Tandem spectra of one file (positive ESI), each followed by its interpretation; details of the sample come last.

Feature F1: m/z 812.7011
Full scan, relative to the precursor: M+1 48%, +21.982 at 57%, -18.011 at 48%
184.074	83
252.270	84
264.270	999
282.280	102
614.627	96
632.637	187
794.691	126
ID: Head-group and chain ions give hexosylceramide: HexCer 18:1;O2/24:0, C48H93NO8, [M+H]+. Double-bond positions are not determined. tR 13.9 min. Collision energy 25.
Peak assignments: 252.270 C17H34N+ | 264.270 C18H34N+ | 282.280 C18H36NO+ | 614.627 C42H80NO+ | 632.637 C42H82NO2+ | 794.691 C48H92NO7+

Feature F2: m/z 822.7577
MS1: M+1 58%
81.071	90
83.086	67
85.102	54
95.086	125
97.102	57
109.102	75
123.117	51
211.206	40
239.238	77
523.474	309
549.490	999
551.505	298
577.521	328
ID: Lipid: TG 48:1 (C51H96O6, [M+NH4]+). tR 16.8 min. Collision energy 25.
Peak assignments: 81.071 C6H9+ | 83.086 C6H11+ | 85.102 C6H13+ | 95.086 C7H11+ | 97.102 C7H13+ | 109.102 C8H13+ | 123.117 C9H15+ | 211.206 C14H27O+

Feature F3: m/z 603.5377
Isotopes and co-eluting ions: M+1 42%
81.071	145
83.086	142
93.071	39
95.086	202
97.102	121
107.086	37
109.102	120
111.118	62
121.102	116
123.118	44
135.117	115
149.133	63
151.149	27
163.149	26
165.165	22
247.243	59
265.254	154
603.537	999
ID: Likely formula C39H72O5 ([M+H-H2O]+, ion C39H71O4+). Likely class: Glycerolipids. tR 17.0 min. Collision energy 25.
Peak assignments: 81.071 C6H9+ | 83.086 C6H11+ | 93.071 C7H9+ | 95.086 C7H11+ | 97.102 C7H13+ | 107.086 C8H11+ | 109.102 C8H13+ | 111.118 C8H15+ | 123.118 C9H15+ | 135.117 C10H15+ | 149.133 C11H17+ | 151.149 C11H19+ | 163.149 C12H19+ | 165.165 C12H21+ | 603.537 precursor

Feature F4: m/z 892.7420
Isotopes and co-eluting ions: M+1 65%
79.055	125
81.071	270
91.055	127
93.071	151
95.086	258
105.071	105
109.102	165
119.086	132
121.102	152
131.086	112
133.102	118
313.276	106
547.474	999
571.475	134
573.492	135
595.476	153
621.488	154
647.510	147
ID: [M+NH4]+ of TG 54:8, C57H94O6 (rule-based lipid annotation). Only the total of carbons and double bonds is known. tR 15.8 min. Collision energy 25.
Peak assignments: 79.055 C6H7+ | 81.071 C6H9+ | 91.055 C7H7+ | 93.071 C7H9+ | 95.086 C7H11+ | 105.071 C8H9+ | 109.102 C8H13+ | 119.086 C9H11+ | 131.086 C10H11+ | 133.102 C10H13+ | 313.276 C19H37O3+ | 571.475 C37H63O4+ | 573.492 C37H65O4+ | 595.476 C39H63O4+ | 647.510 C43H67O4+

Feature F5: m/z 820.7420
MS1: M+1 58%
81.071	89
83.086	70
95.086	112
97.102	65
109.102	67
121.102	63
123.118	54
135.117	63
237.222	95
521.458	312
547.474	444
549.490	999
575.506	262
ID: [M+NH4]+ of TG 48:2, C51H94O6 (rule-based lipid annotation). Only the total of carbons and double bonds is known. tR 16.4 min. Collision energy 25.
Peak assignments: 81.071 C6H9+ | 83.086 C6H11+ | 95.086 C7H11+ | 97.102 C7H13+ | 109.102 C8H13+ | 123.118 C9H15+ | 135.117 C10H15+

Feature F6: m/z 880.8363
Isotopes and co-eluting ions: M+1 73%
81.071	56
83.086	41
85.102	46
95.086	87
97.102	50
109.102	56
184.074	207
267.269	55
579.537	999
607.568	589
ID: triacylglycerol; TG 52:0; C55H106O6; [M+NH4]+. tR 14.1 min. Collision energy 25.
Peak assignments: 81.071 C6H9+ | 83.086 C6H11+ | 85.102 C6H13+ | 95.086 C7H11+ | 97.102 C7H13+ | 109.102 C8H13+

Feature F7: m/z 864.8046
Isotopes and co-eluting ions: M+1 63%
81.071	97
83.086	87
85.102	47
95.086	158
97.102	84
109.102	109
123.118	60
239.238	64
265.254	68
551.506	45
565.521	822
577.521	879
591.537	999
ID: Lipid: TG 51:1 (C54H102O6, [M+NH4]+). tR 17.2 min. Collision energy 25.
Peak assignments: 81.071 C6H9+ | 83.086 C6H11+ | 85.102 C6H13+ | 95.086 C7H11+ | 97.102 C7H13+ | 109.102 C8H13+ | 123.118 C9H15+ | 551.506 C35H67O4+

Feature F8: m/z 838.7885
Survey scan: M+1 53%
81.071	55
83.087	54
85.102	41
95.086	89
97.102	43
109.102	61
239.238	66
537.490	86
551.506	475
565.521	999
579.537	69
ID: Level 3: TG 49:0 | C52H100O6 | [M+NH4]+. Only the total of carbons and double bonds is known. tR 17.2 min. Collision energy 25.
Peak assignments: 81.071 C6H9+ | 83.087 C6H11+ | 85.102 C6H13+ | 95.086 C7H11+ | 97.102 C7H13+ | 109.102 C8H13+ | 537.490 C34H65O4+ | 579.537 C37H71O4+

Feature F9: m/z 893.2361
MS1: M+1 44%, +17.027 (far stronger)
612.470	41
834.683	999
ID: Not annotated. tR 13.9 min. Collision energy 25.

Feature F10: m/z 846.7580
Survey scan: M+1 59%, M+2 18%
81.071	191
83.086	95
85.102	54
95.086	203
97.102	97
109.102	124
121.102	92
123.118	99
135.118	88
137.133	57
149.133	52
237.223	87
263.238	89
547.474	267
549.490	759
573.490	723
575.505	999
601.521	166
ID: triacylglycerol; TG 50:3; C53H96O6; [M+NH4]+. Sum composition; the individual chains are not resolved. tR 16.5 min. Collision energy 25.
Peak assignments: 81.071 C6H9+ | 83.086 C6H11+ | 85.102 C6H13+ | 95.086 C7H11+ | 97.102 C7H13+ | 109.102 C8H13+ | 123.118 C9H15+ | 135.118 C10H15+ | 137.133 C10H17+ | 149.133 C11H17+ | 237.223 C16H29O+ | 547.474 C35H63O4+

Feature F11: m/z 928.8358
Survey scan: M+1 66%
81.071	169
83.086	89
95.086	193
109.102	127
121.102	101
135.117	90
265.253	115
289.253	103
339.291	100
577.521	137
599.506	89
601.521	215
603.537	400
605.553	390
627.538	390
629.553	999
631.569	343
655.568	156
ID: [M+NH4]+ of TG 56:4, C59H106O6 (rule-based lipid annotation). Sum composition; the individual chains are not resolved. tR 17.1 min. Collision energy 25.
Peak assignments: 81.071 C6H9+ | 83.086 C6H11+ | 95.086 C7H11+ | 109.102 C8H13+ | 135.117 C10H15+ | 339.291 C21H39O3+ | 599.506 C39H67O4+ | 603.537 C39H71O4+ | 605.553 C39H73O4+ | 627.538 C41H71O4+ | 629.553 C41H73O4+ | 631.569 C41H75O4+

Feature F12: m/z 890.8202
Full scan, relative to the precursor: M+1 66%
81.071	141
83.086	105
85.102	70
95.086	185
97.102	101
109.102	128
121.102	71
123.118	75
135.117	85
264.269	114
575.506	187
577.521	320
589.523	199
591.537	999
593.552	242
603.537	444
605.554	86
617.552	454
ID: Lipid: TG 53:2 (C56H104O6, [M+NH4]+). Only the total of carbons and double bonds is known. tR 17.3 min. Collision energy 25.
Peak assignments: 81.071 C6H9+ | 83.086 C6H11+ | 85.102 C6H13+ | 95.086 C7H11+ | 97.102 C7H13+ | 109.102 C8H13+ | 123.118 C9H15+ | 135.117 C10H15+ | 589.523 C38H69O4+ | 591.537 C38H71O4+ | 603.537 C39H71O4+ | 605.554 C39H73O4+

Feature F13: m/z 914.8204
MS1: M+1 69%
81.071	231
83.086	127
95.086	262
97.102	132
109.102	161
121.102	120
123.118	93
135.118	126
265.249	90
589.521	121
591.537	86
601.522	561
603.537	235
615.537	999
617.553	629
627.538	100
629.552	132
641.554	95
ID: Level 3: TG 55:4 | C58H104O6 | [M+NH4]+. Only the total of carbons and double bonds is known. tR 17.0 min. Collision energy 25.
Peak assignments: 81.071 C6H9+ | 83.086 C6H11+ | 95.086 C7H11+ | 97.102 C7H13+ | 109.102 C8H13+ | 123.118 C9H15+ | 135.118 C10H15+ | 591.537 C38H71O4+ | 601.522 C39H69O4+ | 603.537 C39H71O4+ | 615.537 C40H71O4+ | 617.553 C40H73O4+ | 627.538 C41H71O4+ | 641.554 C42H73O4+

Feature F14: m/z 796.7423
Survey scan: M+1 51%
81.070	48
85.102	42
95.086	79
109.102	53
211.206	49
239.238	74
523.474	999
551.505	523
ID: Level 3: TG 46:0 | C49H94O6 | [M+NH4]+. tR 16.9 min. Collision energy 25.
Peak assignments: 81.070 C6H9+ | 85.102 C6H13+ | 95.086 C7H11+ | 109.102 C8H13+

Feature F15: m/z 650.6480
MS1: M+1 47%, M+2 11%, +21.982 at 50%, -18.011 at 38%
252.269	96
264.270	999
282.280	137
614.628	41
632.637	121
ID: ceramide; Cer 18:1;O2/24:0; C42H83NO3; [M+H]+. Double-bond positions are not determined. tR 14.9 min. Collision energy 25.
Peak assignments: 614.628 C42H80NO+ | 632.637 C42H82NO2+

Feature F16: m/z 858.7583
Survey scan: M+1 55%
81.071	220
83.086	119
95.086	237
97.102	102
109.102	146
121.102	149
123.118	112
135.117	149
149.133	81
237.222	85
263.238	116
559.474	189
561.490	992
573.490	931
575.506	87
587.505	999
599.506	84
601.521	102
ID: [M+NH4]+ of TG 51:4, C54H96O6 (rule-based lipid annotation). Sum composition; the individual chains are not resolved. tR 16.3 min. Collision energy 25.
Peak assignments: 81.071 C6H9+ | 83.086 C6H11+ | 95.086 C7H11+ | 97.102 C7H13+ | 109.102 C8H13+ | 123.118 C9H15+ | 135.117 C10H15+ | 149.133 C11H17+ | 599.506 C39H67O4+ | 601.521 C39H69O4+

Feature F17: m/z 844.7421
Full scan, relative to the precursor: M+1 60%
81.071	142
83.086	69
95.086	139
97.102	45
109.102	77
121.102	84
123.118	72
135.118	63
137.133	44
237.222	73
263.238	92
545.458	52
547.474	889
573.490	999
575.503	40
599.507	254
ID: Level 3: TG 50:4 | C53H94O6 | [M+NH4]+. tR 16.1 min. Collision energy 25.
Peak assignments: 81.071 C6H9+ | 83.086 C6H11+ | 95.086 C7H11+ | 97.102 C7H13+ | 109.102 C8H13+ | 123.118 C9H15+ | 135.118 C10H15+ | 137.133 C10H17+ | 237.222 C16H29O+ | 599.507 C39H67O4+

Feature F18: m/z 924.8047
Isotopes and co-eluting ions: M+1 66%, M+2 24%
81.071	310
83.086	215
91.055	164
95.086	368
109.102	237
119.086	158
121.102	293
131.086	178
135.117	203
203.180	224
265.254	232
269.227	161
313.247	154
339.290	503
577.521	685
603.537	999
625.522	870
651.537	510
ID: [M+NH4]+ of TG 56:6, C59H102O6 (rule-based lipid annotation). Only the total of carbons and double bonds is known. tR 16.7 min. Collision energy 25.
Peak assignments: 81.071 C6H9+ | 83.086 C6H11+ | 91.055 C7H7+ | 95.086 C7H11+ | 109.102 C8H13+ | 119.086 C9H11+ | 131.086 C10H11+ | 135.117 C10H15+ | 203.180 C15H23+ | 265.254 C18H33O+ | 577.521 C37H69O4+ | 603.537 C39H71O4+ | 625.522 C41H69O4+

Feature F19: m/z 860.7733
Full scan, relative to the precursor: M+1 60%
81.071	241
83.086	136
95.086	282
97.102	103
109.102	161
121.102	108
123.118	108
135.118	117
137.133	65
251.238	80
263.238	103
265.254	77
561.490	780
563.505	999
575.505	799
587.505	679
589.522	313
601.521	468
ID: [M+NH4]+ of TG 51:3, C54H98O6 (rule-based lipid annotation). Sum composition; the individual chains are not resolved. tR 16.6 min. Collision energy 25.
Peak assignments: 81.071 C6H9+ | 83.086 C6H11+ | 95.086 C7H11+ | 97.102 C7H13+ | 109.102 C8H13+ | 123.118 C9H15+ | 135.118 C10H15+ | 137.133 C10H17+ | 251.238 C17H31O+ | 589.522 C38H69O4+

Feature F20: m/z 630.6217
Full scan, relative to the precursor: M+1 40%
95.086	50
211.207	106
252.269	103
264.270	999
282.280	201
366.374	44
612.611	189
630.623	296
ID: Lipid: Cer 18:1;O2/24:1 (C42H81NO3, [M+H-H2O]+). Double-bond positions are not determined. tR 15.3 min. Collision energy 25.
Peak assignments: 95.086 C7H11+ | 211.207 C14H27O+ | 612.611 C42H78NO+ | 630.623 precursor

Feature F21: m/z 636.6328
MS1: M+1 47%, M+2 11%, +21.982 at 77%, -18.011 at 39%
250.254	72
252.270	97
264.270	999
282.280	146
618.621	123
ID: Level 3: Cer 18:1;O2/23:0 | C41H81NO3 | [M+H]+. Double-bond positions are not determined. tR 14.4 min. Collision energy 25.
Peak assignments: 250.254 C17H32N+ | 252.270 C17H34N+ | 618.621 C41H80NO2+

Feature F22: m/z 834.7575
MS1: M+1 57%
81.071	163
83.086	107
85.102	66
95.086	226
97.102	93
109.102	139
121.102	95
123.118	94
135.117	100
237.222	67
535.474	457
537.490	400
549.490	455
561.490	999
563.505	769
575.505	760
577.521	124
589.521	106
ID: Lipid: TG 49:2 (C52H96O6, [M+NH4]+). tR 16.6 min. Collision energy 25.
Peak assignments: 81.071 C6H9+ | 83.086 C6H11+ | 85.102 C6H13+ | 95.086 C7H11+ | 97.102 C7H13+ | 109.102 C8H13+ | 123.118 C9H15+ | 135.117 C10H15+

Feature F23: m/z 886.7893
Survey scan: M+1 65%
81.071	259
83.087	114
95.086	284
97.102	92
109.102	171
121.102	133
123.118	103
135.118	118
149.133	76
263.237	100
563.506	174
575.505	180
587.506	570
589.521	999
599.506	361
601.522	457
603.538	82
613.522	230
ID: Lipid: TG 53:4 (C56H100O6, [M+NH4]+). tR 16.7 min. Collision energy 25.
Peak assignments: 81.071 C6H9+ | 83.087 C6H11+ | 95.086 C7H11+ | 97.102 C7H13+ | 109.102 C8H13+ | 123.118 C9H15+ | 135.118 C10H15+ | 149.133 C11H17+ | 563.506 C36H67O4+ | 587.506 C38H67O4+ | 589.521 C38H69O4+ | 599.506 C39H67O4+ | 601.522 C39H69O4+ | 603.538 C39H71O4+ | 613.522 C40H69O4+

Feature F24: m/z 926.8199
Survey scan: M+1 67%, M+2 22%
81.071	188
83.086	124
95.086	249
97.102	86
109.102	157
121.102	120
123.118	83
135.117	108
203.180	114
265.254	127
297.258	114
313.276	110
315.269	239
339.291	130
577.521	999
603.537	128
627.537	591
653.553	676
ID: Lipid: TG 56:5 (C59H104O6, [M+NH4]+). Only the total of carbons and double bonds is known. tR 16.9 min. Collision energy 25.
Peak assignments: 81.071 C6H9+ | 83.086 C6H11+ | 95.086 C7H11+ | 97.102 C7H13+ | 109.102 C8H13+ | 123.118 C9H15+ | 135.117 C10H15+ | 313.276 C19H37O3+ | 339.291 C21H39O3+ | 603.537 C39H71O4+

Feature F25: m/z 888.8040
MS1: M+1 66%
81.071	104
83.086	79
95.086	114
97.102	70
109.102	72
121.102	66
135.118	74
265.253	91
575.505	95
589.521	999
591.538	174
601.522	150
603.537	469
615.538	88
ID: Level 3: TG 53:3 | C56H102O6 | [M+NH4]+. tR 16.9 min. Collision energy 25.
Peak assignments: 81.071 C6H9+ | 83.086 C6H11+ | 95.086 C7H11+ | 97.102 C7H13+ | 109.102 C8H13+ | 135.118 C10H15+ | 591.538 C38H71O4+ | 601.522 C39H69O4+ | 615.538 C40H71O4+

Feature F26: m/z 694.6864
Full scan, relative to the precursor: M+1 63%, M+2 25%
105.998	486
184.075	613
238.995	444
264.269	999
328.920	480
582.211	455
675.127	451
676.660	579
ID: Unknown. tR 14.4 min. Collision energy 25.

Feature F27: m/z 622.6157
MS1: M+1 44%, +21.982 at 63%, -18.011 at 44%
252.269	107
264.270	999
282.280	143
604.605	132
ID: Lipid: Cer 18:1;O2/22:0 (C40H79NO3, [M+H]+). tR 13.9 min. Collision energy 25.

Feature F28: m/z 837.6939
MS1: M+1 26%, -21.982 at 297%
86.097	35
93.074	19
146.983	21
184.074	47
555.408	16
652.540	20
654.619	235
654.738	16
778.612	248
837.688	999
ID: Not annotated. tR 14.0 min. Collision energy 25.

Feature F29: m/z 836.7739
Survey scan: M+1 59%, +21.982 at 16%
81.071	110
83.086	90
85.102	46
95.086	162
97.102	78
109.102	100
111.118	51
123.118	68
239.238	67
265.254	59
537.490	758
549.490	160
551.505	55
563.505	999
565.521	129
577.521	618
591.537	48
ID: Lipid: TG 49:1 (C52H98O6, [M+NH4]+). Sum composition; the individual chains are not resolved. tR 16.9 min. Collision energy 25.
Peak assignments: 81.071 C6H9+ | 83.086 C6H11+ | 85.102 C6H13+ | 95.086 C7H11+ | 97.102 C7H13+ | 109.102 C8H13+ | 111.118 C8H15+ | 123.118 C9H15+ | 591.537 C38H71O4+

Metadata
MS platform: Thermo Q Exactive Plus Orbitrap
Method: positive mode, reversed phase C18
Run type: pooled QC
Sample: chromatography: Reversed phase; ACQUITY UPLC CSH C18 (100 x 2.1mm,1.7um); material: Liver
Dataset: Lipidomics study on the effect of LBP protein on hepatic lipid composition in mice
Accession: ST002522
